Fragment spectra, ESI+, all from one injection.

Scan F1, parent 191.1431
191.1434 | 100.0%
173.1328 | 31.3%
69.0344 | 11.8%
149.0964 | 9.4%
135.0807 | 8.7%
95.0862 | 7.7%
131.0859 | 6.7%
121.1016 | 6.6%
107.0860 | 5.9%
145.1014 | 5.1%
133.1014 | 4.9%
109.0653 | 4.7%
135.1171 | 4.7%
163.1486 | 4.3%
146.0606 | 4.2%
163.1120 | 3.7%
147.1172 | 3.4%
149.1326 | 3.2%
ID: The ion is C13H19O+. Elutes at 754 s.
Peak assignments: 69.0344 = C4H5O+ (loss of C9H14); 95.0862 = C7H11+ (loss of C6H8O); 107.0860 = C8H11+ (loss of C5H8O); 109.0653 = C7H9O+ (loss of C6H10); 121.1016 = C9H13+ (loss of C4H6O); 131.0859 = C10H11+ (loss of C3H8O); 133.1014 = C10H13+ (loss of C3H6O); 135.0807 = C9H11O+ (loss of C4H8); 135.1171 = C10H15+ (loss of C3H4O); 145.1014 = C11H13+ (loss of C2H6O); 147.1172 = C11H15+ (loss of C2H4O); 149.0964 = C10H13O+ (loss of C3H6); 149.1326 = C11H17+ (loss of C2H2O); 163.1120 = C11H15O+ (loss of C2H4); 163.1486 = C12H19+ (loss of CO); 173.1328 = C13H17+ (loss of H2O); 191.1434 = C13H19O+ precursor

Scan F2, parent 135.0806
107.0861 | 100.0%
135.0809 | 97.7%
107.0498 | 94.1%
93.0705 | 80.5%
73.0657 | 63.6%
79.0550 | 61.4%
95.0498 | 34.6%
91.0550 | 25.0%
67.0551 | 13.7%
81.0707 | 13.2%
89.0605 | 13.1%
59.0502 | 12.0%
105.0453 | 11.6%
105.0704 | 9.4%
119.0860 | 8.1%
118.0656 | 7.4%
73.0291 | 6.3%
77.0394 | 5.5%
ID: The ion is C9H11O+. Elutes at 754 s.
Peak assignments: 59.0502 = C3H7O+ (loss of C6H4); 67.0551 = C5H7+ (loss of C4H4O); 77.0394 = C6H5+ (loss of C3H6O); 79.0550 = C6H7+ (loss of C3H4O); 81.0707 = C6H9+ (loss of C3H2O); 91.0550 = C7H7+ (loss of C2H4O); 93.0705 = C7H9+ (loss of C2H2O); 95.0498 = C6H7O+ (loss of C3H4); 105.0704 = C8H9+ (loss of CH2O); 107.0498 = C7H7O+ (loss of C2H4); 107.0861 = C8H11+ (loss of CO); 135.0809 = C9H11O+ precursor

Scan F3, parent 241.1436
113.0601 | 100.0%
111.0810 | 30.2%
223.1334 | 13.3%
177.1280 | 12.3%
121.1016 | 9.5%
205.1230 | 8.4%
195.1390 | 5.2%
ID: Ion C13H21O4+, likely [M+H]+ of C13H20O4; structure open. Elutes at 756 s.
Peak assignments: 111.0810 = C7H11O+ (loss of C6H10O3); 113.0601 = C6H9O2+ (loss of C7H12O2); 121.1016 = C9H13+ (loss of C4H8O4); 177.1280 = C12H17O+ (loss of CH2O2 + H2O); 195.1390 = C12H19O2+ (loss of CH2O2); 205.1230 = C13H17O2+ (loss of 2 H2O); 223.1334 = C13H19O3+ (loss of H2O)

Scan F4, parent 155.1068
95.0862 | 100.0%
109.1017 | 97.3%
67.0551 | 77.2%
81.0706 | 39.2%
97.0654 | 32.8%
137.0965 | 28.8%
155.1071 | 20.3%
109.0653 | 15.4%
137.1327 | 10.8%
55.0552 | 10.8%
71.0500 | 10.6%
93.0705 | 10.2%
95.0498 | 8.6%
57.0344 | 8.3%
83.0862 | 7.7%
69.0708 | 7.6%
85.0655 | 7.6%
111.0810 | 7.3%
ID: The ion is C9H15O2+. Elutes at 749 s.
Peak assignments: 55.0552 = C4H7+ (loss of C5H8O2); 57.0344 = C3H5O+ (loss of C6H10O); 67.0551 = C5H7+ (loss of C4H8O2); 69.0708 = C5H9+ (loss of C4H6O2); 71.0500 = C4H7O+ (loss of C5H8O); 81.0706 = C6H9+ (loss of C3H6O2); 83.0862 = C6H11+ (loss of C3H4O2); 85.0655 = C5H9O+ (loss of C4H6O); 93.0705 = C7H9+ (loss of C2H6O2); 95.0498 = C6H7O+ (loss of C3H8O); 95.0862 = C7H11+ (loss of C2H4O2); 97.0654 = C6H9O+ (loss of C3H6O); 109.0653 = C7H9O+ (loss of C2H6O); 109.1017 = C8H13+ (loss of CH2O2); 111.0810 = C7H11O+ (loss of C2H4O); 137.0965 = C9H13O+ (loss of H2O); 155.1071 = C9H15O2+ precursor

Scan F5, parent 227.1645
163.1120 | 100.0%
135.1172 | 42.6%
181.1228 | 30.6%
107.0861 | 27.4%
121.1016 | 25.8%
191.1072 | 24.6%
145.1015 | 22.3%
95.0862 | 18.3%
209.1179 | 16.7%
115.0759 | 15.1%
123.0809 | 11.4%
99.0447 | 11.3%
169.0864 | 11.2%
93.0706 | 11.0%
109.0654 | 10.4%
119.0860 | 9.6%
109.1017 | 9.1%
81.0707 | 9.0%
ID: Ion C13H23O3+, likely [M+H]+ of C13H22O3; structure open. Elutes at 745 s.
Peak assignments: 81.0707 = C6H9+ (loss of C7H14O3); 93.0706 = C7H9+ (loss of C6H14O3); 95.0862 = C7H11+ (loss of C6H12O3); 99.0447 = C5H7O2+ (loss of C8H16O); 107.0861 = C8H11+ (loss of C5H12O3); 109.0654 = C7H9O+ (loss of C6H14O2); 109.1017 = C8H13+ (loss of C5H10O3); 115.0759 = C6H11O2+ (loss of C7H12O); 119.0860 = C9H11+ (loss of C4H12O3); 121.1016 = C9H13+ (loss of C4H10O3); 123.0809 = C8H11O+ (loss of C5H12O2); 135.1172 = C10H15+ (loss of C3H8O3); 145.1015 = C11H13+ (loss of C2H10O3); 163.1120 = C11H15O+ (loss of C2H8O2); 169.0864 = C9H13O3+ (loss of C4H10); 181.1228 = C11H17O2+ (loss of C2H6O)

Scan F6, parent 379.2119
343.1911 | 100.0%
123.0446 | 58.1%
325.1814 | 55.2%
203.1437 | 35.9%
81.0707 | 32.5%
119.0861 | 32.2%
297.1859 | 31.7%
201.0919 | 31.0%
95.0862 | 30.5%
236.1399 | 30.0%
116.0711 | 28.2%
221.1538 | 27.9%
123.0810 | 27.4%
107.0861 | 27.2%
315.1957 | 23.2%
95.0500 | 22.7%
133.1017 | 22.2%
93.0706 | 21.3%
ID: The ion is C21H31O6+. Elutes at 745 s.
Peak assignments: 81.0707 = C6H9+; 93.0706 = C7H9+; 95.0500 = C6H7O+; 95.0862 = C7H11+; 107.0861 = C8H11+; 119.0861 = C9H11+; 123.0446 = C7H7O2+; 123.0810 = C8H11O+; 133.1017 = C10H13+; 201.0919 = C13H13O2+ (loss of C8H18O4); 203.1437 = C14H19O+ (loss of C7H12O5); 221.1538 = C14H21O2+ (loss of C7H10O4); 297.1859 = C20H25O2+ (loss of CH6O4); 315.1957 = C20H27O3+ (loss of CH2O2 + H2O); 325.1814 = C21H25O3+ (loss of 3 H2O); 343.1911 = C21H27O4+ (loss of 2 H2O)

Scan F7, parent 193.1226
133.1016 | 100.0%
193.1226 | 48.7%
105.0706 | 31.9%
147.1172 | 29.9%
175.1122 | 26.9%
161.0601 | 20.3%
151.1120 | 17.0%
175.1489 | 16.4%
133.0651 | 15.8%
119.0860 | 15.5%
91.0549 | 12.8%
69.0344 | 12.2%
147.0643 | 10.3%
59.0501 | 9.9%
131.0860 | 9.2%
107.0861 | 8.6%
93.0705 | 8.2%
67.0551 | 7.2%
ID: The ion is C12H17O2+. Elutes at 749 s.
Peak assignments: 59.0501 = C3H7O+ (loss of C9H10O); 67.0551 = C5H7+ (loss of C7H10O2); 69.0344 = C4H5O+ (loss of C8H12O); 91.0549 = C7H7+ (loss of C5H10O2); 93.0705 = C7H9+ (loss of C5H8O2); 105.0706 = C8H9+ (loss of C4H8O2); 107.0861 = C8H11+ (loss of C4H6O2); 119.0860 = C9H11+ (loss of C3H6O2); 131.0860 = C10H11+ (loss of C2H6O2); 133.0651 = C9H9O+ (loss of C3H8O); 133.1016 = C10H13+ (loss of C2H4O2); 147.1172 = C11H15+ (loss of CH2O2); 151.1120 = C10H15O+ (loss of C2H2O); 175.1122 = C12H15O+ (loss of H2O); 193.1226 = C12H17O2+ precursor

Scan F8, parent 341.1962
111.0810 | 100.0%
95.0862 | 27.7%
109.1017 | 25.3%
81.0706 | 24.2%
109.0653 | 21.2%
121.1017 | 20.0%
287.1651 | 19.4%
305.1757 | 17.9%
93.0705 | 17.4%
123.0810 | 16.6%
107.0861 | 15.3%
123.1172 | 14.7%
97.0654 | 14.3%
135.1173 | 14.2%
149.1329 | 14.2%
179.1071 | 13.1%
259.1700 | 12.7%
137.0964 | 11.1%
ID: The ion is C18H29O6+. Elutes at 747 s.
Peak assignments: 81.0706 = C6H9+; 93.0705 = C7H9+; 95.0862 = C7H11+; 97.0654 = C6H9O+; 107.0861 = C8H11+; 109.0653 = C7H9O+; 109.1017 = C8H13+; 111.0810 = C7H11O+; 121.1017 = C9H13+; 123.0810 = C8H11O+; 123.1172 = C9H15+; 135.1173 = C10H15+; 137.0964 = C9H13O+; 149.1329 = C11H17+ (loss of C7H12O6); 179.1071 = C11H15O2+ (loss of C7H14O4); 259.1700 = C17H23O2+ (loss of CH6O4); 287.1651 = C18H23O3+ (loss of 3 H2O); 305.1757 = C18H25O4+ (loss of 2 H2O)

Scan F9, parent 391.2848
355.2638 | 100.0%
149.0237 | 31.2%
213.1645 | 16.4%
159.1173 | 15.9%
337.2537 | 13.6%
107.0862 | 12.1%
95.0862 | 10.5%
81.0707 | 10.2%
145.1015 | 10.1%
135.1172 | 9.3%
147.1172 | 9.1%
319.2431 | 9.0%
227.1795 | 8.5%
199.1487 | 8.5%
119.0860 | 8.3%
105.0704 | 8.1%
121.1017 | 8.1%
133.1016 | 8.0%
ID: [M+H-H2O]+ of cholic acid (C24H40O5); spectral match. C1C(O)C2C(CC(O)C3(C)C(C(C)CCC(=O)O)CCC23)C2(C)CCC(O)CC12. Class: Steroids and steroid derivatives. Elutes at 747 s.
Peak assignments: 81.0707 = C6H9+; 95.0862 = C7H11+; 105.0704 = C8H9+; 107.0862 = C8H11+; 119.0860 = C9H11+; 121.1017 = C9H13+; 133.1016 = C10H13+; 135.1172 = C10H15+; 145.1015 = C11H13+; 147.1172 = C11H15+; 149.0237 = C8H5O3+; 159.1173 = C12H15+; 199.1487 = C15H19+ (loss of C9H20O4); 213.1645 = C16H21+ (loss of C8H18O4); 227.1795 = C17H23+ (loss of C7H16O4); 319.2431 = C24H31+ (loss of H8O4); 337.2537 = C24H33O+ (loss of 3 H2O); 355.2638 = C24H35O2+ (loss of 2 H2O)

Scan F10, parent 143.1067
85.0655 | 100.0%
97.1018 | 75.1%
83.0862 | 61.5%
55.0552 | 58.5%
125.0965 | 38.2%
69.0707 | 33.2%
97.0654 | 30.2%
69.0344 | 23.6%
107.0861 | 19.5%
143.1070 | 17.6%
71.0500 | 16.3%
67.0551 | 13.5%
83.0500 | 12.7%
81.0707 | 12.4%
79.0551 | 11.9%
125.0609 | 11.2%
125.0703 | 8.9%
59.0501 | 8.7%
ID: Ion C8H15O2+, likely [M+H]+ of C8H14O2; structure open. Elutes at 742 s.
Peak assignments: 55.0552 = C4H7+ (loss of C4H8O2); 59.0501 = C3H7O+ (loss of C5H8O); 67.0551 = C5H7+ (loss of C3H8O2); 69.0344 = C4H5O+ (loss of C4H10O); 69.0707 = C5H9+ (loss of C3H6O2); 71.0500 = C4H7O+ (loss of C4H8O); 79.0551 = C6H7+ (loss of C2H8O2); 81.0707 = C6H9+ (loss of C2H6O2); 83.0500 = C5H7O+ (loss of C3H8O); 83.0862 = C6H11+ (loss of C2H4O2); 85.0655 = C5H9O+ (loss of C3H6O); 97.0654 = C6H9O+ (loss of C2H6O); 97.1018 = C7H13+ (loss of CH2O2); 107.0861 = C8H11+ (loss of 2 H2O); 125.0965 = C8H13O+ (loss of H2O); 143.1070 = C8H15O2+ precursor

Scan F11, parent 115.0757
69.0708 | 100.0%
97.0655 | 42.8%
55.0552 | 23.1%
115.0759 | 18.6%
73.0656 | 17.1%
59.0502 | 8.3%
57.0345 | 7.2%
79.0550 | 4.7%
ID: The ion is C6H11O2+. Likely class: Lactones. Elutes at 755 s.
Peak assignments: 55.0552 = C4H7+ (loss of C2H4O2); 57.0345 = C3H5O+ (loss of C3H6O); 59.0502 = C3H7O+ (loss of C3H4O); 69.0708 = C5H9+ (loss of CH2O2); 73.0656 = C4H9O+ (loss of C2H2O); 79.0550 = C6H7+ (loss of 2 H2O); 97.0655 = C6H9O+ (loss of H2O); 115.0759 = C6H11O2+ precursor

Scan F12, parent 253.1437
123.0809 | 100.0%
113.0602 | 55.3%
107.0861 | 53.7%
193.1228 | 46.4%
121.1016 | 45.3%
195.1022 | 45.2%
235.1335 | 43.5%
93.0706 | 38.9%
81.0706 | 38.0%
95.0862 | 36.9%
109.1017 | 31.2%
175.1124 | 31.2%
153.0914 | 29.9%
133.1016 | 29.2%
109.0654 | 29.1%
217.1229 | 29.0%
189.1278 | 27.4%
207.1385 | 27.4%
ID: The ion is C14H21O4+. Elutes at 748 s.
Peak assignments: 81.0706 = C6H9+ (loss of C8H12O4); 93.0706 = C7H9+ (loss of C7H12O4); 95.0862 = C7H11+ (loss of C7H10O4); 107.0861 = C8H11+ (loss of C6H10O4); 109.0654 = C7H9O+ (loss of C7H12O3); 109.1017 = C8H13+ (loss of C6H8O4); 113.0602 = C6H9O2+ (loss of C8H12O2); 121.1016 = C9H13+ (loss of C5H8O4); 123.0809 = C8H11O+ (loss of C6H10O3); 133.1016 = C10H13+ (loss of C4H8O4); 153.0914 = C9H13O2+ (loss of C5H8O2); 175.1124 = C12H15O+ (loss of C2H6O3); 189.1278 = C13H17O+ (loss of CH2O2 + H2O); 193.1228 = C12H17O2+ (loss of C2H4O2); 195.1022 = C11H15O3+ (loss of C3H6O); 207.1385 = C13H19O2+ (loss of CH2O2); 217.1229 = C14H17O2+ (loss of 2 H2O); 235.1335 = C14H19O3+ (loss of H2O)

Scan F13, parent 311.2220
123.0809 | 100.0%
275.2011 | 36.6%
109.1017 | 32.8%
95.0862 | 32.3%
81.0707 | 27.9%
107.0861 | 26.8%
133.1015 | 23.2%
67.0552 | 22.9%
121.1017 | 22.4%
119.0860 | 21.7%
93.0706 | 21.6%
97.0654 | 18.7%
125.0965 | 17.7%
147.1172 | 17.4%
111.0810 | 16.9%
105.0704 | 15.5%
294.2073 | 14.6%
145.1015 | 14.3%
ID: The ion is C18H31O4+. Elutes at 745 s.
Peak assignments: 67.0552 = C5H7+; 81.0707 = C6H9+; 93.0706 = C7H9+; 95.0862 = C7H11+; 97.0654 = C6H9O+; 105.0704 = C8H9+; 107.0861 = C8H11+; 109.1017 = C8H13+; 111.0810 = C7H11O+; 119.0860 = C9H11+ (loss of C9H20O4); 121.1017 = C9H13+ (loss of C9H18O4); 123.0809 = C8H11O+ (loss of C10H20O3); 125.0965 = C8H13O+ (loss of C10H18O3); 133.1015 = C10H13+ (loss of C8H18O4); 145.1015 = C11H13+ (loss of C7H18O4); 147.1172 = C11H15+ (loss of C7H16O4); 275.2011 = C18H27O2+ (loss of 2 H2O)

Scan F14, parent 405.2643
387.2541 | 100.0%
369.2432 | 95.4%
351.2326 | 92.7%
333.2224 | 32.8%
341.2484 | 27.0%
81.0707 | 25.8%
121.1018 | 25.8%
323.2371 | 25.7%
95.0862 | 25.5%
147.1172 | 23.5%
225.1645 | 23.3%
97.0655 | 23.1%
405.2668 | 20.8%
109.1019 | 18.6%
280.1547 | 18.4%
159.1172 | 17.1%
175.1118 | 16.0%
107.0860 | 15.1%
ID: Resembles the [M+H]+ spectrum of a known compound (CC(CCC(=O)O)C1CCC2C3C(=O)C(O)C4CC(O)CCC4(C)C3CCC12C, m/z 407.2792); the precursor differs by -H2. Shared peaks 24, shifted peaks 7. Ion C24H37O5+, neutral C24H36O5. The link is tentative. Elutes at 749 s.
Peak assignments: 81.0707 = C6H9+; 95.0862 = C7H11+; 107.0860 = C8H11+; 109.1019 = C8H13+; 121.1018 = C9H13+; 147.1172 = C11H15+; 159.1172 = C12H15+; 175.1118 = C12H15O+; 225.1645 = C17H21+ (loss of C7H16O5); 323.2371 = C23H31O+ (loss of CH6O4); 333.2224 = C24H29O+ (loss of H8O4); 341.2484 = C23H33O2+ (loss of CH2O2 + H2O); 351.2326 = C24H31O2+ (loss of 3 H2O); 369.2432 = C24H33O3+ (loss of 2 H2O); 387.2541 = C24H35O4+ (loss of H2O); 405.2668 = C24H37O5+ precursor

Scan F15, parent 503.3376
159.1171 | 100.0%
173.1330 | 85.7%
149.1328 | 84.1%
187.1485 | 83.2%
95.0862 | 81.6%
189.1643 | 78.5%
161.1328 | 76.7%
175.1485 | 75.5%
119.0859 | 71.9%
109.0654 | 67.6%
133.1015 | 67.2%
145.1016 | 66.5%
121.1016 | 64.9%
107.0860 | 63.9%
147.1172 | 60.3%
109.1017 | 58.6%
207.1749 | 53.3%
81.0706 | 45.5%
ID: The ion is C30H47O6+. Likely class: Prenol lipids. Elutes at 752 s.
Peak assignments: 81.0706 = C6H9+; 95.0862 = C7H11+; 107.0860 = C8H11+; 109.0654 = C7H9O+; 109.1017 = C8H13+; 119.0859 = C9H11+; 121.1016 = C9H13+; 133.1015 = C10H13+; 145.1016 = C11H13+; 147.1172 = C11H15+; 149.1328 = C11H17+; 159.1171 = C12H15+; 161.1328 = C12H17+; 173.1330 = C13H17+; 175.1485 = C13H19+; 187.1485 = C14H19+; 189.1643 = C14H21+; 207.1749 = C14H23O+

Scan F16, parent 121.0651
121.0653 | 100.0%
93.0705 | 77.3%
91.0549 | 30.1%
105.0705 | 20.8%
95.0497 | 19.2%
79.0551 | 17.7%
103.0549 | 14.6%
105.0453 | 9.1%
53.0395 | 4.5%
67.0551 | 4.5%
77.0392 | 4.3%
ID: The ion is C8H9O+. Likely class: Benzene and substituted derivatives. Elutes at 746 s.
Peak assignments: 53.0395 = C4H5+ (loss of C4H4O); 67.0551 = C5H7+ (loss of C3H2O); 77.0392 = C6H5+ (loss of C2H4O); 79.0551 = C6H7+ (loss of C2H2O); 91.0549 = C7H7+ (loss of CH2O); 93.0705 = C7H9+ (loss of CO); 95.0497 = C6H7O+ (loss of C2H2); 103.0549 = C8H7+ (loss of H2O); 121.0653 = C8H9O+ precursor

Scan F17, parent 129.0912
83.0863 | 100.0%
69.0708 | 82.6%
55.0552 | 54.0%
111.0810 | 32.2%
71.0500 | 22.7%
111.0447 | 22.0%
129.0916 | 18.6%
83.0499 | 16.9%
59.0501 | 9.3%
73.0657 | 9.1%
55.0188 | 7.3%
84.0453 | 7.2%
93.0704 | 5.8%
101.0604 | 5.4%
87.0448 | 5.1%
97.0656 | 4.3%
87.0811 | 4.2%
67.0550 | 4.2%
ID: Ion C7H13O2+, likely [M+H]+ of C7H12O2; structure open. Elutes at 754 s.
Peak assignments: 55.0188 = C3H3O+ (loss of C4H10O); 55.0552 = C4H7+ (loss of C3H6O2); 59.0501 = C3H7O+ (loss of C4H6O); 67.0550 = C5H7+ (loss of C2H6O2); 69.0708 = C5H9+ (loss of C2H4O2); 71.0500 = C4H7O+ (loss of C3H6O); 73.0657 = C4H9O+ (loss of C3H4O); 83.0499 = C5H7O+ (loss of C2H6O); 83.0863 = C6H11+ (loss of CH2O2); 87.0448 = C4H7O2+ (loss of C3H6); 87.0811 = C5H11O+ (loss of C2H2O); 93.0704 = C7H9+ (loss of 2 H2O); 97.0656 = C6H9O+ (loss of CH4O); 101.0604 = C5H9O2+ (loss of C2H4); 111.0810 = C7H11O+ (loss of H2O); 129.0916 = C7H13O2+ precursor

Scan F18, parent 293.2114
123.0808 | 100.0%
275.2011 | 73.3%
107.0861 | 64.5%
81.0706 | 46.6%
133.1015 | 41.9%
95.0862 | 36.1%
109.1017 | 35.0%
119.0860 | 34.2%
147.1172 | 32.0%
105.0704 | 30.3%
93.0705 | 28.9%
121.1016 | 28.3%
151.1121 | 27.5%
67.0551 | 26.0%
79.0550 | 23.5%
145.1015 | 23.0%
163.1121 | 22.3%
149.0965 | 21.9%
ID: The ion is C18H29O3+. Likely class: Fatty Acyls. Elutes at 746 s.
Peak assignments: 67.0551 = C5H7+; 79.0550 = C6H7+; 81.0706 = C6H9+; 93.0705 = C7H9+; 95.0862 = C7H11+ (loss of C11H18O3); 105.0704 = C8H9+ (loss of C10H20O3); 107.0861 = C8H11+ (loss of C10H18O3); 109.1017 = C8H13+ (loss of C10H16O3); 119.0860 = C9H11+ (loss of C9H18O3); 121.1016 = C9H13+ (loss of C9H16O3); 123.0808 = C8H11O+ (loss of C10H18O2); 133.1015 = C10H13+ (loss of C8H16O3); 145.1015 = C11H13+ (loss of C7H16O3); 147.1172 = C11H15+ (loss of C7H14O3); 149.0965 = C10H13O+ (loss of C8H16O2); 151.1121 = C10H15O+ (loss of C8H14O2); 163.1121 = C11H15O+ (loss of C7H14O2); 275.2011 = C18H27O2+ (loss of H2O)

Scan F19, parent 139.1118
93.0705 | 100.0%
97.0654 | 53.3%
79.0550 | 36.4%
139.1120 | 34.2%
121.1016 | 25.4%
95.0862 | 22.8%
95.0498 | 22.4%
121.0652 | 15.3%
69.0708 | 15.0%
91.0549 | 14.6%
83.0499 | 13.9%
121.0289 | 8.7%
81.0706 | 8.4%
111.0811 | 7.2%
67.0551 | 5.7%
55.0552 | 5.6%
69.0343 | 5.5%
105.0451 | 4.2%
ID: The ion is C9H15O+. Elutes at 746 s.
Peak assignments: 55.0552 = C4H7+ (loss of C5H8O); 67.0551 = C5H7+ (loss of C4H8O); 69.0343 = C4H5O+ (loss of C5H10); 69.0708 = C5H9+ (loss of C4H6O); 79.0550 = C6H7+ (loss of C3H8O); 81.0706 = C6H9+ (loss of C3H6O); 83.0499 = C5H7O+ (loss of C4H8); 91.0549 = C7H7+ (loss of C2H8O); 93.0705 = C7H9+ (loss of C2H6O); 95.0498 = C6H7O+ (loss of C3H8); 95.0862 = C7H11+ (loss of C2H4O); 97.0654 = C6H9O+ (loss of C3H6); 111.0811 = C7H11O+ (loss of C2H4); 121.1016 = C9H13+ (loss of H2O); 139.1120 = C9H15O+ precursor

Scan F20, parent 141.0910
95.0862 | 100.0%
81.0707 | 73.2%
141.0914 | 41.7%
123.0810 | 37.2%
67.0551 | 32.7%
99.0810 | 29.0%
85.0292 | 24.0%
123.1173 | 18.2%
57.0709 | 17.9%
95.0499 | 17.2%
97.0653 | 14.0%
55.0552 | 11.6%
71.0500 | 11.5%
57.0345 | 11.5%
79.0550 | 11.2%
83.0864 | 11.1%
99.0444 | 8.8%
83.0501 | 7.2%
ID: Ion C8H13O2+, likely [M+H]+ of C8H12O2; structure open. Elutes at 746 s.
Peak assignments: 55.0552 = C4H7+ (loss of C4H6O2); 57.0345 = C3H5O+ (loss of C5H8O); 57.0709 = C4H9+ (loss of C4H4O2); 67.0551 = C5H7+ (loss of C3H6O2); 71.0500 = C4H7O+ (loss of C4H6O); 79.0550 = C6H7+ (loss of C2H6O2); 81.0707 = C6H9+ (loss of C2H4O2); 83.0501 = C5H7O+ (loss of C3H6O); 83.0864 = C6H11+ (loss of C2H2O2); 85.0292 = C4H5O2+ (loss of C4H8); 95.0499 = C6H7O+ (loss of C2H6O); 95.0862 = C7H11+ (loss of CH2O2); 97.0653 = C6H9O+ (loss of C2H4O); 99.0444 = C5H7O2+ (loss of C3H6); 99.0810 = C6H11O+ (loss of C2H2O); 123.0810 = C8H11O+ (loss of H2O); 141.0914 = C8H13O2+ precursor

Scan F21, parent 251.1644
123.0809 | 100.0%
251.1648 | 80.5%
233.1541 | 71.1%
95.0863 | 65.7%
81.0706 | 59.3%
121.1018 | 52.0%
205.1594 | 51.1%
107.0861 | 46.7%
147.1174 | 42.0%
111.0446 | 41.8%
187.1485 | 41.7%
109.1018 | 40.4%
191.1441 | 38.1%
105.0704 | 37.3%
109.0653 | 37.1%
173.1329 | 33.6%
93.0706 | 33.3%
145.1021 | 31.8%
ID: The ion is C15H23O3+. Elutes at 755 s.
Peak assignments: 81.0706 = C6H9+ (loss of C9H14O3); 93.0706 = C7H9+ (loss of C8H14O3); 95.0863 = C7H11+ (loss of C8H12O3); 105.0704 = C8H9+ (loss of C7H14O3); 107.0861 = C8H11+ (loss of C7H12O3); 109.0653 = C7H9O+ (loss of C8H14O2); 109.1018 = C8H13+ (loss of C7H10O3); 111.0446 = C6H7O2+ (loss of C9H16O); 121.1018 = C9H13+ (loss of C6H10O3); 123.0809 = C8H11O+ (loss of C7H12O2); 145.1021 = C11H13+ (loss of C4H10O3); 147.1174 = C11H15+ (loss of C4H8O3); 173.1329 = C13H17+ (loss of C2H6O3); 187.1485 = C14H19+ (loss of CH2O2 + H2O); 191.1441 = C13H19O+ (loss of C2H4O2); 205.1594 = C14H21O+ (loss of CH2O2); 233.1541 = C15H21O2+ (loss of H2O); 251.1648 = C15H23O3+ precursor

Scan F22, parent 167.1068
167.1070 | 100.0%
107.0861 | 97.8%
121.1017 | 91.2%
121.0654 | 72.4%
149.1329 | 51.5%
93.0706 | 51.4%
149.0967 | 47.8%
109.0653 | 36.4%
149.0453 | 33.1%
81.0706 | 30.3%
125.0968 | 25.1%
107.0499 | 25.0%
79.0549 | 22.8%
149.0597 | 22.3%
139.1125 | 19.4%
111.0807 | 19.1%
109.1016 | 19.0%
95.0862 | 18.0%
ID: The ion is C10H15O2+. Elutes at 752 s.
Peak assignments: 79.0549 = C6H7+ (loss of C4H8O2); 81.0706 = C6H9+ (loss of C4H6O2); 93.0706 = C7H9+ (loss of C3H6O2); 95.0862 = C7H11+ (loss of C3H4O2); 107.0499 = C7H7O+ (loss of C3H8O); 107.0861 = C8H11+ (loss of C2H4O2); 109.0653 = C7H9O+ (loss of C3H6O); 109.1016 = C8H13+ (loss of C2H2O2); 111.0807 = C7H11O+ (loss of C3H4O); 121.0654 = C8H9O+ (loss of C2H6O); 121.1017 = C9H13+ (loss of CH2O2); 125.0968 = C8H13O+ (loss of C2H2O); 139.1125 = C9H15O+ (loss of CO); 149.0967 = C10H13O+ (loss of H2O); 167.1070 = C10H15O2+ precursor

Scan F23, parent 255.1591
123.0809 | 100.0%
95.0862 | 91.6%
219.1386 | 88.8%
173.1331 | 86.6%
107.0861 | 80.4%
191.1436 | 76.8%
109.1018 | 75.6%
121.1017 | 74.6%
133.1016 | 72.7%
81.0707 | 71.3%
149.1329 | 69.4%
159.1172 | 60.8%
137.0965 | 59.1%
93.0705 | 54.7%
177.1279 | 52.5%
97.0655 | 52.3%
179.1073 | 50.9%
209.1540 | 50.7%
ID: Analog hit: Dihydroartemisinin | CC1CCC2C(C)C(O)OC3OC4(C)CCC1C32OO4 | [M+H-H2O]+ | delta -12.0000 | -C. 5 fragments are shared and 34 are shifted. Ion formula C14H23O4+. The formula is firmer than the structure. Elutes at 747 s.
Peak assignments: 81.0707 = C6H9+ (loss of C8H14O4); 93.0705 = C7H9+ (loss of C7H14O4); 95.0862 = C7H11+ (loss of C7H12O4); 97.0655 = C6H9O+ (loss of C8H14O3); 107.0861 = C8H11+ (loss of C6H12O4); 109.1018 = C8H13+ (loss of C6H10O4); 121.1017 = C9H13+ (loss of C5H10O4); 123.0809 = C8H11O+ (loss of C6H12O3); 133.1016 = C10H13+ (loss of C4H10O4); 137.0965 = C9H13O+ (loss of C5H10O3); 149.1329 = C11H17+ (loss of C3H6O4); 159.1172 = C12H15+ (loss of C2H8O4); 173.1331 = C13H17+ (loss of CH6O4); 177.1279 = C12H17O+ (loss of C2H6O3); 179.1073 = C11H15O2+ (loss of C3H8O2); 191.1436 = C13H19O+ (loss of CH2O2 + H2O); 209.1540 = C13H21O2+ (loss of CH2O2); 219.1386 = C14H19O2+ (loss of 2 H2O)

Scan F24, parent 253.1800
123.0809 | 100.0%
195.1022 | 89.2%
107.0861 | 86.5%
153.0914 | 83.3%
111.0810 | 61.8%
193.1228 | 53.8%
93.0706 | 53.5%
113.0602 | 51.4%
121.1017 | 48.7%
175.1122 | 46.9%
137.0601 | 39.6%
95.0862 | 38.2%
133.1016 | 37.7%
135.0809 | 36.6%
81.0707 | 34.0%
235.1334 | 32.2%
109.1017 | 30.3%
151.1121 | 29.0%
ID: Ion C15H25O3+, likely [M+H]+ of C15H24O3; structure open. Elutes at 752 s.
Peak assignments: 81.0707 = C6H9+ (loss of C9H16O3); 93.0706 = C7H9+ (loss of C8H16O3); 95.0862 = C7H11+ (loss of C8H14O3); 107.0861 = C8H11+ (loss of C7H14O3); 109.1017 = C8H13+ (loss of C7H12O3); 111.0810 = C7H11O+ (loss of C8H14O2); 113.0602 = C6H9O2+ (loss of C9H16O); 121.1017 = C9H13+ (loss of C6H12O3); 123.0809 = C8H11O+ (loss of C7H14O2); 133.1016 = C10H13+ (loss of C5H12O3); 135.0809 = C9H11O+ (loss of C6H14O2); 137.0601 = C8H9O2+ (loss of C7H16O); 151.1121 = C10H15O+ (loss of C5H10O2); 153.0914 = C9H13O2+ (loss of C6H12O); 175.1122 = C12H15O+ (loss of C3H10O2); 193.1228 = C12H17O2+ (loss of C3H8O); 195.1022 = C11H15O3+ (loss of C4H10)

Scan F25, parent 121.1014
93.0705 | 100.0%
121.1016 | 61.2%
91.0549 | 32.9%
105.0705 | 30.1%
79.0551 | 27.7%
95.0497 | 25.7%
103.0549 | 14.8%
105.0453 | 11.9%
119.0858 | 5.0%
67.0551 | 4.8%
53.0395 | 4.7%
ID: The ion is C9H13+. Elutes at 743 s.
Candidates for C9H14O [M+H-H2O]+, with the chance of each: 2-methylocta-3,5,7-trien-2-ol, C=CC=CC=CC(C)(C)O 0.13; nona-3,5,7-trien-2-ol, CC=CC=CC=CC(C)O 0.09; 2,6-dimethylhept-5-en-3-yn-2-ol, CC(C)=CC#CC(C)(C)O 0.04; something else 0.74
Peak assignments: 53.0395 = C4H5+ (loss of C5H8); 67.0551 = C5H7+ (loss of C4H6); 79.0551 = C6H7+ (loss of C3H6); 91.0549 = C7H7+ (loss of C2H6); 93.0705 = C7H9+ (loss of C2H4); 105.0705 = C8H9+ (loss of CH4); 121.1016 = C9H13+ precursor

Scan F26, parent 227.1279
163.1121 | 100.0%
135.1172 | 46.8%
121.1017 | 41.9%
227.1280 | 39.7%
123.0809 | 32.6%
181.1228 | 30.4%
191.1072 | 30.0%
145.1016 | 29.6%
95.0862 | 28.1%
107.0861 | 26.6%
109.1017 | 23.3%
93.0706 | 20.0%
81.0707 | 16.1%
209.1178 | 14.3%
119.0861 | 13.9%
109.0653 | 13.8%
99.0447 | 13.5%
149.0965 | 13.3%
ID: Ion C12H19O4+, likely [M+H]+ of C12H18O4; structure open. Elutes at 742 s.
Peak assignments: 81.0707 = C6H9+ (loss of C6H10O4); 93.0706 = C7H9+ (loss of C5H10O4); 95.0862 = C7H11+ (loss of C5H8O4); 99.0447 = C5H7O2+ (loss of C7H12O2); 107.0861 = C8H11+ (loss of C4H8O4); 109.0653 = C7H9O+ (loss of C5H10O3); 109.1017 = C8H13+ (loss of C4H6O4); 119.0861 = C9H11+ (loss of C3H8O4); 121.1017 = C9H13+ (loss of C3H6O4); 123.0809 = C8H11O+ (loss of C4H8O3); 135.1172 = C10H15+ (loss of C2H4O4); 145.1016 = C11H13+ (loss of CH6O4); 149.0965 = C10H13O+ (loss of C2H6O3); 163.1121 = C11H15O+ (loss of CH2O2 + H2O); 181.1228 = C11H17O2+ (loss of CH2O2); 191.1072 = C12H15O2+ (loss of 2 H2O); 209.1178 = C12H17O3+ (loss of H2O); 227.1280 = C12H19O4+ precursor

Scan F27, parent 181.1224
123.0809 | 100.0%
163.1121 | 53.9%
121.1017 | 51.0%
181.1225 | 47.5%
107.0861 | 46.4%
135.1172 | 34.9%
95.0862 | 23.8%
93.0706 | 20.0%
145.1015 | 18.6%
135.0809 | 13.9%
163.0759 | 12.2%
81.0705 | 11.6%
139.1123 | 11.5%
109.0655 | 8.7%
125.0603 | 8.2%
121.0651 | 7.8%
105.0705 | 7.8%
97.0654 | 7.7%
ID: The ion is C11H17O2+. Elutes at 753 s.
Peak assignments: 81.0705 = C6H9+ (loss of C5H8O2); 93.0706 = C7H9+ (loss of C4H8O2); 95.0862 = C7H11+ (loss of C4H6O2); 97.0654 = C6H9O+ (loss of C5H8O); 105.0705 = C8H9+ (loss of C3H8O2); 107.0861 = C8H11+ (loss of C3H6O2); 109.0655 = C7H9O+ (loss of C4H8O); 121.0651 = C8H9O+ (loss of C3H8O); 121.1017 = C9H13+ (loss of C2H4O2); 123.0809 = C8H11O+ (loss of C3H6O); 125.0603 = C7H9O2+ (loss of C4H8); 135.0809 = C9H11O+ (loss of C2H6O); 135.1172 = C10H15+ (loss of CH2O2); 139.1123 = C9H15O+ (loss of C2H2O); 145.1015 = C11H13+ (loss of 2 H2O); 163.1121 = C11H15O+ (loss of H2O); 181.1225 = C11H17O2+ precursor

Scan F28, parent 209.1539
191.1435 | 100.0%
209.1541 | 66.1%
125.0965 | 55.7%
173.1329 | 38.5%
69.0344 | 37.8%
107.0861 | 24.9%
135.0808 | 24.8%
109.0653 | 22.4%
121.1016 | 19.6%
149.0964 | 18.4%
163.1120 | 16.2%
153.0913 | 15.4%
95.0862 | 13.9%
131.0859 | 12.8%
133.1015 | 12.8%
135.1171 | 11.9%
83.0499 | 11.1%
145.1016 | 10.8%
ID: The ion is C13H21O2+. Elutes at 750 s.
Peak assignments: 69.0344 = C4H5O+ (loss of C9H16O); 83.0499 = C5H7O+ (loss of C8H14O); 95.0862 = C7H11+ (loss of C6H10O2); 107.0861 = C8H11+ (loss of C5H10O2); 109.0653 = C7H9O+ (loss of C6H12O); 121.1016 = C9H13+ (loss of C4H8O2); 125.0965 = C8H13O+ (loss of C5H8O); 131.0859 = C10H11+ (loss of C3H10O2); 133.1015 = C10H13+ (loss of C3H8O2); 135.0808 = C9H11O+ (loss of C4H10O); 135.1171 = C10H15+ (loss of C3H6O2); 145.1016 = C11H13+ (loss of C2H8O2); 149.0964 = C10H13O+ (loss of C3H8O); 153.0913 = C9H13O2+ (loss of C4H8); 163.1120 = C11H15O+ (loss of C2H6O); 173.1329 = C13H17+ (loss of 2 H2O); 191.1435 = C13H19O+ (loss of H2O); 209.1541 = C13H21O2+ precursor

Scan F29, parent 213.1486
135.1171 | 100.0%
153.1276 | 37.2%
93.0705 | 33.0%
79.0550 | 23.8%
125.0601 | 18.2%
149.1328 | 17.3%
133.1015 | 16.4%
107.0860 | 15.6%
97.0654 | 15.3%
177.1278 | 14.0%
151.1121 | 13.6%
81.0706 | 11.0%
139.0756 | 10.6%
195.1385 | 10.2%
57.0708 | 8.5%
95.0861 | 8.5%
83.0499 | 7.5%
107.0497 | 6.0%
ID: The ion is C12H21O3+. Elutes at 743 s.
Peak assignments: 57.0708 = C4H9+ (loss of C8H12O3); 79.0550 = C6H7+ (loss of C6H14O3); 81.0706 = C6H9+ (loss of C6H12O3); 83.0499 = C5H7O+ (loss of C7H14O2); 93.0705 = C7H9+ (loss of C5H12O3); 95.0861 = C7H11+ (loss of C5H10O3); 97.0654 = C6H9O+ (loss of C6H12O2); 107.0497 = C7H7O+ (loss of C5H14O2); 107.0860 = C8H11+ (loss of C4H10O3); 125.0601 = C7H9O2+ (loss of C5H12O); 133.1015 = C10H13+ (loss of C2H8O3); 135.1171 = C10H15+ (loss of C2H6O3); 139.0756 = C8H11O2+ (loss of C4H10O); 149.1328 = C11H17+ (loss of CH2O2 + H2O); 151.1121 = C10H15O+ (loss of C2H6O2); 153.1276 = C10H17O+ (loss of C2H4O2); 177.1278 = C12H17O+ (loss of 2 H2O); 195.1385 = C12H19O2+ (loss of H2O)

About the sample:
Sample origin: Mus musculus
Mass spectrometer: Q-Exactive
Study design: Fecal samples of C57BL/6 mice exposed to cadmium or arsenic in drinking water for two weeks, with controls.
Material: feces
Method: nanoLC Q-Exactive positive DDA
Time: 2 weeks exposure
Strain: C57BL/6
Medium: drinking water
Dataset: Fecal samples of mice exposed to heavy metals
